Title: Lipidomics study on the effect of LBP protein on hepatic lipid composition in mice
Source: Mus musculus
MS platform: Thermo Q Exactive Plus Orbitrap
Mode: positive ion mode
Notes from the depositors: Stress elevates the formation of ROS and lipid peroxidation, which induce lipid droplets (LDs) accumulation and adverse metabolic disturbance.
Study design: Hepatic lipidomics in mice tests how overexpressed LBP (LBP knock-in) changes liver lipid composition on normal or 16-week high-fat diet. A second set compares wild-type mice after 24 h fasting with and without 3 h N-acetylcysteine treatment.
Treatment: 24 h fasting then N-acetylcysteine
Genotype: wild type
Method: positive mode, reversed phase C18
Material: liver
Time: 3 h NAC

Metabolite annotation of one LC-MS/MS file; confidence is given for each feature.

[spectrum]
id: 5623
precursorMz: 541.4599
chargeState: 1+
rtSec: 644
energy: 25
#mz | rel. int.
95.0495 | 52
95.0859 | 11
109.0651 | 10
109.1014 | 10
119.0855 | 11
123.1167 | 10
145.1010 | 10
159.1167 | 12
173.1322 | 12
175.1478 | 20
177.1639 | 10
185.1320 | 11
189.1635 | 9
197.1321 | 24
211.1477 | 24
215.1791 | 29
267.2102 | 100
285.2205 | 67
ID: The ion is C36H61O3+. Confidence 0.91.
Fragment ions: 95.0495 = C6H7O+; 95.0859 = C7H11+; 109.0651 = C7H9O+; 109.1014 = C8H13+; 119.0855 = C9H11+; 123.1167 = C9H15+; 145.1010 = C11H13+; 159.1167 = C12H15+; 173.1322 = C13H17+; 175.1478 = C13H19+; 177.1639 = C13H21+; 185.1320 = C14H17+; 189.1635 = C14H21+; 197.1321 = C15H17+; 211.1477 = C16H19+; 215.1791 = C16H23+; 267.2102 = C20H27+; 285.2205 = C20H29O+
Candidates for C36H60O3 [M+H]+, with the chance of each: CCCCCCCCCCCCCCCC(=O)OCC=C(C)C=CC=C(C)C=CC12OC1(C)CCCC2(C)C, p=0.10; not listed, p=0.90

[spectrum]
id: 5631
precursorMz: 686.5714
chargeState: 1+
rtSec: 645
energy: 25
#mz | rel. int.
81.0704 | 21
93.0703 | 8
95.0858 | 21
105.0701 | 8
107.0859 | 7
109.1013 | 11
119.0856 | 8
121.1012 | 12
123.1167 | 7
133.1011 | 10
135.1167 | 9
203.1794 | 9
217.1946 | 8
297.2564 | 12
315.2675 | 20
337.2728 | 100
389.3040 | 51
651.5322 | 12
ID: Fragments are those of a diacylglycerol. Mass fits DG 18:2_22:4, C43H72O5, as [M+NH4]+. Chain lengths come from the fragments; sn-positions and double-bond positions are open.
Fragment ions: 81.0704 = C6H9+; 93.0703 = C7H9+; 95.0858 = C7H11+; 105.0701 = C8H9+; 107.0859 = C8H11+; 109.1013 = C8H13+; 119.0856 = C9H11+; 121.1012 = C9H13+; 123.1167 = C9H15+; 133.1011 = C10H13+; 135.1167 = C10H15+; 203.1794 = C15H23+; 217.1946 = C16H25+; 315.2675 = C22H35O+; 337.2728 = C21H37O3+; 389.3040 = C25H41O3+

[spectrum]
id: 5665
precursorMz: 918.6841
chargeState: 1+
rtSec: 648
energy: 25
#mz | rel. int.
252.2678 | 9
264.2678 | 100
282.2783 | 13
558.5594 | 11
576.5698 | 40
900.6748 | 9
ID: C50H95NO13, [M+H]+: Hex2Cer 18:1;O2/20:0 or an isomer (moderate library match).
Fragment ions: 900.6748 = C50H94NO12+

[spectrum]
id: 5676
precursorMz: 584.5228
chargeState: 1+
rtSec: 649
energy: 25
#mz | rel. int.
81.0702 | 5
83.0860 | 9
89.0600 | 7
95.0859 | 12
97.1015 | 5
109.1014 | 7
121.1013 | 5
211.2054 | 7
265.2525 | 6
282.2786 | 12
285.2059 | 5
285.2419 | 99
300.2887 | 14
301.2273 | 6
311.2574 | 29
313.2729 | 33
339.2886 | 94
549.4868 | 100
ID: diacylglycerol; DG 14:0_18:1; C35H66O5; [M+NH4]+. Chain lengths come from the fragments; sn-positions and double-bond positions are open.
Fragment ions: 81.0702 = C6H9+; 83.0860 = C6H11+; 95.0859 = C7H11+; 97.1015 = C7H13+; 109.1014 = C8H13+; 121.1013 = C9H13+; 211.2054 = C14H27O+; 265.2525 = C18H33O+; 282.2786 = C18H36NO+; 285.2059 = C16H29O4+; 285.2419 = C17H33O3+; 311.2574 = C19H35O3+; 313.2729 = C19H37O3+; 339.2886 = C21H39O3+; 549.4868 = C35H65O4+

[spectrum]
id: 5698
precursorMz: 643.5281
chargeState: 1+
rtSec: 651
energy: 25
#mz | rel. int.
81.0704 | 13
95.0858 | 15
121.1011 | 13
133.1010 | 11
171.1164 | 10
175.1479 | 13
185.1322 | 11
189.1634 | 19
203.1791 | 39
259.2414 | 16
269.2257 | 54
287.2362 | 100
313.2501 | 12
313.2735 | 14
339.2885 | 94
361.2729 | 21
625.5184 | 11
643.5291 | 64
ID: Likely formula C41H70O5 ([M+H]+, ion C41H71O5+). Class: Glycerolipids. Confidence 0.99.
Fragment ions: 81.0704 = C6H9+; 95.0858 = C7H11+; 121.1011 = C9H13+; 133.1010 = C10H13+; 171.1164 = C13H15+; 175.1479 = C13H19+; 185.1322 = C14H17+; 189.1634 = C14H21+; 203.1791 = C15H23+; 259.2414 = C19H31+; 269.2257 = C20H29+; 287.2362 = C20H31O+; 313.2735 = C19H37O3+; 339.2885 = C21H39O3+; 361.2729 = C23H37O3+; 625.5184 = C41H69O4+; 643.5291 = C41H71O5+ precursor

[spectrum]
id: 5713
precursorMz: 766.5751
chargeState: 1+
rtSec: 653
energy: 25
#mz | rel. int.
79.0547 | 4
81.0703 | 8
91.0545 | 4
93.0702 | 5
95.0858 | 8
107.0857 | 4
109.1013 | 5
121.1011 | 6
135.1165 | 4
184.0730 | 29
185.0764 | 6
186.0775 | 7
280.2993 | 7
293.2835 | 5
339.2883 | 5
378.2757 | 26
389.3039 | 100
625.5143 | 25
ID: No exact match. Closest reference: PE O-40:5 ([M+H]+ 780.5902), shifted by -14.0157 (-CH2). Ion C44H81NO7P+, neutral C44H80NO7P. The link is tentative.
Fragment ions: 79.0547 = C6H7+; 81.0703 = C6H9+; 91.0545 = C7H7+; 93.0702 = C7H9+; 95.0858 = C7H11+; 107.0857 = C8H11+; 109.1013 = C8H13+; 121.1011 = C9H13+; 135.1165 = C10H15+; 184.0730 = C5H15NO4P+; 280.2993 = C19H38N+; 293.2835 = C20H37O+; 378.2757 = C23H38O4+•; 389.3039 = C25H41O3+

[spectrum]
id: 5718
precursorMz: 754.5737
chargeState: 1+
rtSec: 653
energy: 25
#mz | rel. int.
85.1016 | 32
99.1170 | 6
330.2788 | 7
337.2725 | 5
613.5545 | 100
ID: The ion is C43H81NO7P+. Class: Glycerophospholipids. Confidence 0.99.
Fragment ions: 85.1016 = C6H13+; 99.1170 = C7H15+; 330.2788 = C22H36NO+; 613.5545 = C41H73O3+

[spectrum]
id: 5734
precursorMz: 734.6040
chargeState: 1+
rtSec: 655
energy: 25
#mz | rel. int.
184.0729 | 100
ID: Likely formula C41H84NO7P ([M+H]+, ion C41H85NO7P+). Class: Glycerophospholipids. Confidence 0.99.
Fragment ions: 184.0729 = C5H15NO4P+

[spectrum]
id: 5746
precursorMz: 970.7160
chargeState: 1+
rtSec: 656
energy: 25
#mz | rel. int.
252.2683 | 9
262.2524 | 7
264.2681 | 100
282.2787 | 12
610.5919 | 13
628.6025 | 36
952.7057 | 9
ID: Likely formula C54H99NO13 ([M+H]+, ion C54H100NO13+). Class: Sphingolipids. Confidence 0.95.
Fragment ions: 252.2683 = C17H34N+; 262.2524 = C18H32N+; 264.2681 = C18H34N+; 282.2787 = C18H36NO+; 610.5919 = C42H76NO+; 628.6025 = C42H78NO2+; 952.7057 = C54H98NO12+

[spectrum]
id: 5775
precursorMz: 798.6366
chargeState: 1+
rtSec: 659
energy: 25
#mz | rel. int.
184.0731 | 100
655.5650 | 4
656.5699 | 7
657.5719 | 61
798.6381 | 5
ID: Likely formula C46H88NO7P ([M+H]+, ion C46H89NO7P+). Class: Glycerophospholipids. Confidence 0.95.
Fragment ions: 184.0731 = C5H15NO4P+; 655.5650 = C43H75O4+; 798.6381 = C46H89NO7P+ precursor

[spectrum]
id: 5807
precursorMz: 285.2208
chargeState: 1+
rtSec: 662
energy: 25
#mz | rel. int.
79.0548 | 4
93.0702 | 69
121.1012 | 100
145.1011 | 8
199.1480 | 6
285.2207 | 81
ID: The ion is C20H29O+. Class: Prenol lipids. Confidence 0.99.
Fragment ions: 79.0548 = C6H7+; 93.0702 = C7H9+; 121.1012 = C9H13+; 145.1011 = C11H13+; 199.1480 = C15H19+; 285.2207 = C20H29O+ precursor

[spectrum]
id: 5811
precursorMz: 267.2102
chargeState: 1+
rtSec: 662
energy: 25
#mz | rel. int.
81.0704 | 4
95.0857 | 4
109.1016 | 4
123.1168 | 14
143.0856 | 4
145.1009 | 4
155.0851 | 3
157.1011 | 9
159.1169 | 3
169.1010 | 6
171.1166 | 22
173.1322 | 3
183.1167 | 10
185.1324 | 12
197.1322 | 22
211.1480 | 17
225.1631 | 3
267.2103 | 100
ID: The ion is C20H27+. Confidence 1.00.
Fragment ions: 81.0704 = C6H9+; 95.0857 = C7H11+; 109.1016 = C8H13+; 123.1168 = C9H15+; 143.0856 = C11H11+; 145.1009 = C11H13+; 155.0851 = C12H11+; 157.1011 = C12H13+; 159.1169 = C12H15+; 169.1010 = C13H13+; 171.1166 = C13H15+; 173.1322 = C13H17+; 183.1167 = C14H15+; 185.1324 = C14H17+; 197.1322 = C15H17+; 211.1480 = C16H19+; 267.2103 = C20H27+ precursor
